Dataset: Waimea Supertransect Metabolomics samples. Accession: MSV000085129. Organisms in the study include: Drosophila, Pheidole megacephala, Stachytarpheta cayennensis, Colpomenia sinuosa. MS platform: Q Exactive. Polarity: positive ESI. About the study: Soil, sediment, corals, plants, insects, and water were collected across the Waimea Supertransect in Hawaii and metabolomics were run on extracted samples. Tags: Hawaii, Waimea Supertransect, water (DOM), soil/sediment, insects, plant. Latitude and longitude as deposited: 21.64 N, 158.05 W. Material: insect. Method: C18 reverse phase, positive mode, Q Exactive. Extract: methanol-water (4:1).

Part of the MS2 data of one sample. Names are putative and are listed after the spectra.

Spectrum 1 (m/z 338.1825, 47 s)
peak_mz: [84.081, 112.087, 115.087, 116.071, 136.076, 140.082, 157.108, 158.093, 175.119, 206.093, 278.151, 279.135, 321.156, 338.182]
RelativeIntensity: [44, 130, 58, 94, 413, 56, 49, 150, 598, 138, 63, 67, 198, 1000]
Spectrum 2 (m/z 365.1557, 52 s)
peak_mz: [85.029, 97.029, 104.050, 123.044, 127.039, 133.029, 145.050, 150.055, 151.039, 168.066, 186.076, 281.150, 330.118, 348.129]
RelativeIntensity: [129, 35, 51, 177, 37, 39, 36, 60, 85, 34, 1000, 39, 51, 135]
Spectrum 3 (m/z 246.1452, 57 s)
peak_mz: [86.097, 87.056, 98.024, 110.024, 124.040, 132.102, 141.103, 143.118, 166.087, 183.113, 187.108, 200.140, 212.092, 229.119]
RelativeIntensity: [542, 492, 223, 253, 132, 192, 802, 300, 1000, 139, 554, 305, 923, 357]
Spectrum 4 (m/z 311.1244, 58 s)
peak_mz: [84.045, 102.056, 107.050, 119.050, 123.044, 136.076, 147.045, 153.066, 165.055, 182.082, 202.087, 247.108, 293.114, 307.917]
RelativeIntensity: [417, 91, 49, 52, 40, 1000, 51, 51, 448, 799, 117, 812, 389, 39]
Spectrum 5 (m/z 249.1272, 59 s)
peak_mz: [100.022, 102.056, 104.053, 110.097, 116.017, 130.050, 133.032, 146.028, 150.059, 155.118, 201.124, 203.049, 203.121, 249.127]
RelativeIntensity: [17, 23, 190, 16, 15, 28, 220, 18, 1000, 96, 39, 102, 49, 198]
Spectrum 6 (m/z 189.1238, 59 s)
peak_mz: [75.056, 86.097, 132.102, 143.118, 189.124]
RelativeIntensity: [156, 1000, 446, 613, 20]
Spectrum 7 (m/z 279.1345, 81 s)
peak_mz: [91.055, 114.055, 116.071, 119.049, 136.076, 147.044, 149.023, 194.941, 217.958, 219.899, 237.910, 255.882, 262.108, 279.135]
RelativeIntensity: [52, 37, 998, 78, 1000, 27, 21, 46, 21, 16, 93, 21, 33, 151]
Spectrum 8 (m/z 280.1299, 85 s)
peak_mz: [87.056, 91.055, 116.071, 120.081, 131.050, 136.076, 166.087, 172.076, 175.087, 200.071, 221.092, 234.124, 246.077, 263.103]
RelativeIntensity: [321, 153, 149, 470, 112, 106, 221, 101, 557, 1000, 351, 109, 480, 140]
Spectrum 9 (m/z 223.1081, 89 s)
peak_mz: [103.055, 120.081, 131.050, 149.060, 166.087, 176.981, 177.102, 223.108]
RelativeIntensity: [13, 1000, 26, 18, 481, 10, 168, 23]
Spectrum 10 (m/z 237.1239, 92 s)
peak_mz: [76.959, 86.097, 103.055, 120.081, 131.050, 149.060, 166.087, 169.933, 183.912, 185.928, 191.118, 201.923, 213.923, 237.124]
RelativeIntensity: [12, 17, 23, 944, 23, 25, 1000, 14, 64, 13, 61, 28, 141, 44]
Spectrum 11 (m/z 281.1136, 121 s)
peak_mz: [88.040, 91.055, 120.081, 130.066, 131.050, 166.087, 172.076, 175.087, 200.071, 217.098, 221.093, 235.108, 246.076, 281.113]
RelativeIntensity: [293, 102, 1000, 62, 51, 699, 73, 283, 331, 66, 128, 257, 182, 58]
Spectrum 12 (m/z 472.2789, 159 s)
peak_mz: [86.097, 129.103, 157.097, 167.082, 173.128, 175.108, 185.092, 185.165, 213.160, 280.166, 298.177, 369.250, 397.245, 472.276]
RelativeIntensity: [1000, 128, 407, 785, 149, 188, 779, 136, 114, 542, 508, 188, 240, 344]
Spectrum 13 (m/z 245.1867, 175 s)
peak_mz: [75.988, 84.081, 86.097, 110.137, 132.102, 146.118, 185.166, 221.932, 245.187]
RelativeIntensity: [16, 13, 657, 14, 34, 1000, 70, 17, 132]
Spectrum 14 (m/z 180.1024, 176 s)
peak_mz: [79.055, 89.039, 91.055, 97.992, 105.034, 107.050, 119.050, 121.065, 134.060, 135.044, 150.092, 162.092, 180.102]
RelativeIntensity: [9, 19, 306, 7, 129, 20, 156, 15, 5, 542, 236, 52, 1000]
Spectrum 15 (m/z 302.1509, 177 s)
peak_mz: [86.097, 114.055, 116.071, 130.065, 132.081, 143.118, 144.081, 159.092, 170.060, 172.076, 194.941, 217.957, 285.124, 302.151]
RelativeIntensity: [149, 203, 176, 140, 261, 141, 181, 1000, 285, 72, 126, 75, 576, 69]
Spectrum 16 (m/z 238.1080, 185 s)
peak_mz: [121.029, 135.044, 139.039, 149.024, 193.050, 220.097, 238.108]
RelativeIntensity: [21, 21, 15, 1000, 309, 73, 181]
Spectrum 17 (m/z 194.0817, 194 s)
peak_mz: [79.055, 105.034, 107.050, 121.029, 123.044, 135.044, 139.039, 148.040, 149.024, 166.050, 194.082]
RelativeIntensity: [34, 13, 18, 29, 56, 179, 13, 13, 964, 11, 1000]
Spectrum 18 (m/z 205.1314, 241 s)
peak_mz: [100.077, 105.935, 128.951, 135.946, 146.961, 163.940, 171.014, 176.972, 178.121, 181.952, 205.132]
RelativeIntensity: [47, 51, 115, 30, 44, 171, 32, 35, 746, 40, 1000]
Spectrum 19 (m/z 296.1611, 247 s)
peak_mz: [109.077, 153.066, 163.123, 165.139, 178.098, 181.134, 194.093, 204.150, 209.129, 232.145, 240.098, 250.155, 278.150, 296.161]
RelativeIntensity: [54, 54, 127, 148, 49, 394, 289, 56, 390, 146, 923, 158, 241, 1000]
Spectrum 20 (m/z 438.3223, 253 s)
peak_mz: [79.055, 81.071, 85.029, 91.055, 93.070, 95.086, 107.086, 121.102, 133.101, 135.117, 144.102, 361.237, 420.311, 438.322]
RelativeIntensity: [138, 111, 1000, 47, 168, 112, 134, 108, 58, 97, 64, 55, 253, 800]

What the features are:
1 (338.1825): Ion C15H24N5O4+, likely [M+H]+ of C15H23N5O4; structure open. Class: Carboxylic acids and derivatives.
Annotated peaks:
- 338.182: precursor
- 279.135: C14H19N2O4+ (loss of CH5N3)
- 278.151: C14H20N3O3+ (loss of CH4N2O)
- 206.093: C10H12N3O2+ (loss of C5H12N2O2)
- 175.119: C6H15N4O2+ (loss of C9H9NO2)
- 158.093: C6H12N3O2+ (loss of C9H12N2O2)
- 140.082: C6H10N3O+ (loss of C9H14N2O3)
- 136.076: C8H10NO+
- 116.071: C5H10NO2+
- 115.087: C5H11N2O+
- 112.087: C5H10N3+
- 84.081: C5H10N+
Chance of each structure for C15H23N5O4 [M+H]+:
- 0.44 Arginyltyrosine, N=C(N)NCCCC(N)C(=O)NC(Cc1ccc(O)cc1)C(=O)O
- 0.25 Kyotorphin, N=C(N)NCCCC(NC(=O)C(N)Cc1ccc(O)cc1)C(=O)O
- 0.31 other
2 (365.1557): The ion is C14H25N2O9+.
Annotated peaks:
- 348.129: C14H22NO9+ (loss of NH3)
- 186.076: C8H12NO4+ (loss of C6H13NO5)
- 151.039: C8H7O3+
- 150.055: C8H8NO2+
- 123.044: C7H7O2+
- 104.050: C7H6N+
- 85.029: C4H5O2+
3 (246.1452): Ion C10H20N3O4+, likely [M+H]+ of C10H19N3O4; structure open.
Annotated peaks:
- 229.119: C10H17N2O4+ (loss of NH3)
- 200.140: C9H18N3O2+ (loss of CH2O2)
- 187.108: C8H15N2O3+ (loss of C2H5NO)
- 183.113: C9H15N2O2+ (loss of CH5NO2)
- 166.087: C9H12NO2+ (loss of CH8N2O2)
- 143.118: C7H15N2O+ (loss of C3H5NO3)
- 141.103: C7H13N2O+ (loss of C3H7NO3)
- 132.102: C6H14NO2+ (loss of C4H6N2O2)
- 124.040: C6H6NO2+ (loss of C4H14N2O2)
- 110.024: C5H4NO2+ (loss of C5H16N2O2)
- 98.024: C4H4NO2+ (loss of C6H16N2O2)
- 87.056: C3H7N2O+ (loss of C7H13NO3)
- 86.097: C5H12N+ (loss of C5H8N2O4)
Chance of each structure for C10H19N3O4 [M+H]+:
- 0.18 Asparaginyl-Isoleucine, CCC(C)C(NC(=O)C(N)CC(N)=O)C(=O)O
- 0.04 Asn-Leu, CC(C)CC(NC(=O)C(N)CC(N)=O)C(=O)O
- 0.78 other
4 (311.1244): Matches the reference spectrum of alpha-Glutamyl-Tyrosine. Formula C14H18N2O6, ion [M+H]+, structure NC(CCC(=O)O)C(O)=NC(Cc1ccc(O)cc1)C(=O)O.
Annotated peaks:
- 293.114: C14H17N2O5+ (loss of H2O)
- 247.108: C13H15N2O3+ (loss of CH2O2 + H2O)
- 202.087: C12H12NO2+ (loss of C2H7NO4)
- 182.082: C9H12NO3+ (loss of C5H7NO3)
- 165.055: C9H9O3+ (*C(Cc1ccc(O)cc1)C(=O)O)
- 153.066: C7H9N2O2+ (loss of C7H10O4)
- 136.076: C8H10NO+ tyrosine immonium
- 102.056: C4H8NO2+ (*C(N)CCC(=O)O)
- 84.045: C4H6NO+
5 (249.1272): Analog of Met-C4:0 (CCCC(=O)NC(CCSC)C(=O)O); mass difference +29.0265, +CH3N. That gives C10H20N2O3S ([M+H]+). Treat the relationship as a lead only.
Annotated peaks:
- 249.127: precursor
- 201.124: C9H17N2O3+ (loss of CH4S)
- 155.118: C8H15N2O+ (loss of C2H6O2S)
- 150.059: C5H12NO2S+ (loss of C5H9NO)
- 133.032: C5H9O2S+ (loss of C5H12N2O)
- 104.053: C4H10NS+ (loss of C6H11NO3)
- 102.056: C4H8NO2+ (loss of C6H13NOS)
6 (189.1238): Ion C8H17N2O3+, likely [M+H]+ of C8H16N2O3; structure open.
Annotated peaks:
- 189.124: precursor
- 143.118: C7H15N2O+ (loss of CH2O2)
- 132.102: C6H14NO2+ (loss of C2H3NO)
- 86.097: C5H12N+ (loss of C3H5NO3)
- 75.056: C2H7N2O+ (loss of C6H10O2)
Chance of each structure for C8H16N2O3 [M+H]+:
- 0.16 Gly-Ile, CCC(C)C(NC(=O)CN)C(=O)O
- 0.12 Gly-Leu, CC(C)CC(NC(=O)CN)C(=O)O
- 0.72 other
7 (279.1345): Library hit: tyrosyl-proline; C14H18N2O4; [M+H]+; NC(Cc1ccc(O)cc1)C(=O)N1CCCC1C(=O)O.
Annotated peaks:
- 279.135: precursor
- 262.108: C14H16NO4+ (loss of NH3)
- 147.044: C9H7O2+ (loss of C5H12N2O2)
- 136.076: C8H10NO+ tyrosine immonium
- 119.049: C8H7O+ (loss of C6H12N2O3)
- 116.071: C5H10NO2+ (*N1CCCC1C(=O)O)
- 114.055: C5H8NO2+ (*N1CCCC1C(=O)O)
- 91.055: C7H7+ benzyl/tropylium
8 (280.1299): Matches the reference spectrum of asparaginyl-phenylalanine. Formula C13H17N3O4, ion [M+H]+, structure NC(=O)CC(N)C(=O)NC(Cc1ccccc1)C(=O)O.
Annotated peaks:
- 263.103: C13H15N2O4+ (loss of NH3)
- 234.124: C12H16N3O2+ (loss of CH2O2)
- 221.092: C11H13N2O3+ (*C(N)C(=O)NC(Cc1ccccc1)C(=O)O)
- 200.071: C12H10NO2+ (loss of CH8N2O2)
- 175.087: C10H11N2O+ (loss of C3H7NO3)
- 172.076: C11H10NO+ (loss of C2H8N2O3)
- 166.087: C9H12NO2+ (*NC(Cc1ccccc1)C(=O)O)
- 131.050: C9H7O+ (loss of C4H11N3O3)
- 120.081: C8H10N+ phenylalanine immonium
- 91.055: C7H7+ benzyl/tropylium
- 87.056: C3H7N2O+ (loss of C10H11NO3)
9 (223.1081): [M+H]+, C11H14N2O3, NCC(=O)NC(Cc1ccccc1)C(=O)O, Glycyl-L-phenylalanine [level 2].
Annotated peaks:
- 223.108: precursor
- 177.102: C10H13N2O+ (loss of CH2O2)
- 166.087: C9H12NO2+ (*NC(Cc1ccccc1)C(=O)O)
- 149.060: C9H9O2+ (*C(Cc1ccccc1)C(=O)O)
- 131.050: C9H7O+ (loss of C2H8N2O2)
- 120.081: C8H10N+ phenylalanine immonium
- 103.055: C8H7+ (loss of C3H8N2O3)
10 (237.1239): Ion C12H17N2O3+, likely [M+H]+ of C12H16N2O3; structure open.
Annotated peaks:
- 237.124: precursor
- 191.118: C11H15N2O+ (loss of CH2O2)
- 166.087: C9H12NO2+ (loss of C3H5NO)
- 120.081: C8H10N+ (loss of C4H7NO3)
Chance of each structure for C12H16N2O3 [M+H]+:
- 0.30 Ala-phe, CC(N)C(=O)NC(Cc1ccccc1)C(=O)O
- 0.70 other
11 (281.1136): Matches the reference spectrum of Asp-Phe. Formula C13H16N2O5, ion [M+H]+, structure NC(CC(=O)O)C(O)=NC(Cc1ccccc1)C(=O)O.
Annotated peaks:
- 281.113: precursor
- 246.076: C13H12NO4+ (loss of H2O + NH3)
- 235.108: C12H15N2O3+ (loss of CH2O2)
- 221.093: C11H13N2O3+ (*C(N)C(O)=NC(Cc1ccccc1)C(=O)O)
- 217.098: C12H13N2O2+ (loss of CH2O2 + H2O)
- 200.071: C12H10NO2+ (loss of CH7NO3)
- 175.087: C10H11N2O+ (loss of C3H6O4)
- 172.076: C11H10NO+ (loss of C2H7NO4)
- 166.087: C9H12NO2+ (loss of C4H5NO3)
- 131.050: C9H7O+ (loss of C4H10N2O4)
- 130.066: C9H8N+ (loss of C4H9NO5)
- 120.081: C8H10N+ phenylalanine immonium
- 91.055: C7H7+ benzyl/tropylium
- 88.040: C3H6NO2+ (loss of C10H11NO3)
12 (472.2789): Ion C21H38N5O7+, likely [M+H]+ of C21H37N5O7; structure open.
Annotated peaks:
- 472.276: precursor
- 397.245: C19H33N4O5+ (loss of C2H5NO2)
- 369.250: C18H33N4O4+ (loss of C3H5NO3)
- 298.177: C14H24N3O4+ (loss of C7H14N2O3)
- 213.160: C11H21N2O2+
- 185.165: C10H21N2O+
- 185.092: C8H13N2O3+
- 175.108: C7H15N2O3+
- 173.128: C8H17N2O2+
- 167.082: C8H11N2O2+
- 157.097: C7H13N2O2+
- 129.103: C6H13N2O+
- 86.097: C5H12N+
Chance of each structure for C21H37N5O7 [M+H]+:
- 0.10 CCC(C)C(NC(=O)C(CO)NC(=O)C1CCCN1)C(=O)NC(C(=O)NCC(=O)O)C(C)C (in silico)
- 0.03 CC(C)CC(NC(=O)C(CO)NC(=O)C1CCCN1)C(=O)NC(C(=O)NCC(=O)O)C(C)C (in silico)
- 0.87 other
13 (245.1867): Ion C12H25N2O3+, likely [M+H]+ of C12H24N2O3; structure open.
Annotated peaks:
- 245.187: precursor
- 185.166: C10H21N2O+ (loss of C2H4O2)
- 146.118: C7H16NO2+ (loss of C5H9NO)
- 86.097: C5H12N+ (loss of C7H13NO3)
Chance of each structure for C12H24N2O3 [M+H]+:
- 0.12 COC(=O)C(CC(C)C)NC(=O)C(N)C(C)C
- 0.88 other
14 (180.1024): Ion C10H14NO2+, likely [M+H]+ of C10H13NO2; structure open.
Annotated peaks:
- 180.102: precursor
- 162.092: C10H12NO+ (loss of H2O)
- 150.092: C9H12NO+ (loss of CH2O)
- 135.044: C8H7O2+ (loss of C2H7N)
- 119.050: C8H7O+ (loss of C2H7NO)
- 105.034: C7H5O+ (loss of C3H9NO)
- 91.055: C7H7+ (loss of C3H7NO2)
15 (302.1509): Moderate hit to trp-pro, NC(Cc1c[nH]c2ccccc12)C(=O)N1CCCC1C(=O)O; C16H19N3O3 as [M+H]+. The formula is firmer than the structure.
Annotated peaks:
- 302.151: precursor
- 285.124: C16H17N2O3+ (loss of NH3)
- 170.060: C11H8NO+ (loss of C5H12N2O2)
- 159.092: C10H11N2+ (loss of C6H9NO3)
- 144.081: C10H10N+ (loss of C6H10N2O3)
- 132.081: C9H10N+ (loss of C7H10N2O3)
16 (238.1080): The ion is C12H16NO4+.
Annotated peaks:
- 238.108: precursor
- 220.097: C12H14NO3+ (loss of H2O)
- 193.050: C10H9O4+ (loss of C2H7N)
- 149.024: C8H5O3+ (loss of C4H11NO)
17 (194.0817): The ion is C10H12NO3+. Class: Benzene and substituted derivatives.
Annotated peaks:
- 194.082: precursor
- 149.024: C8H5O3+ (loss of C2H7N)
- 135.044: C8H7O2+ (loss of C2H5NO)
- 123.044: C7H7O2+ (loss of C3H5NO)
18 (205.1314): The ion is C10H18N2NaO+.
Annotated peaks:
- 205.132: precursor
- 178.121: C9H17NNaO+ (loss of HCN)
- 100.077: C5H10NO+ (loss of C5H8NNa)
19 (296.1611): Ion C14H22N3O4+, likely [M+H]+ of C14H21N3O4; structure open.
Annotated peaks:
- 296.161: precursor
- 278.150: C14H20N3O3+ (loss of H2O)
- 250.155: C13H20N3O2+ (loss of CH2O2)
- 240.098: C10H14N3O4+ (loss of C4H8)
- 232.145: C13H18N3O+ (loss of CH2O2 + H2O)
- 209.129: C11H17N2O2+ (loss of C3H5NO2)
- 204.150: C12H18N3+ (loss of C2H4O4)
- 194.093: C9H12N3O2+ (loss of C5H10O2)
- 181.134: C10H17N2O+ (loss of C4H5NO3)
- 178.098: C9H12N3O+ (loss of C5H10O3)
- 165.139: C10H17N2+ (loss of C4H5NO4)
- 163.123: C10H15N2+ (loss of C4H7NO4)
- 153.066: C7H9N2O2+ (loss of C7H13NO2)
- 109.077: C6H9N2+ (loss of C8H13NO4)
20 (438.3223): acylcarnitine; CAR 18:3;O; C25H43NO5; [M+H]+.
Annotated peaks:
- 438.322: precursor
- 420.311: C25H42NO4+ (loss of H2O)
- 144.102: C7H14NO2+
- 135.117: C10H15+
- 133.101: C10H13+
- 121.102: C9H13+
- 107.086: C8H11+
- 95.086: C7H11+
- 93.070: C7H9+
- 91.055: C7H7+
- 85.029: C4H5O2+
- 81.071: C6H9+
- 79.055: C6H7+
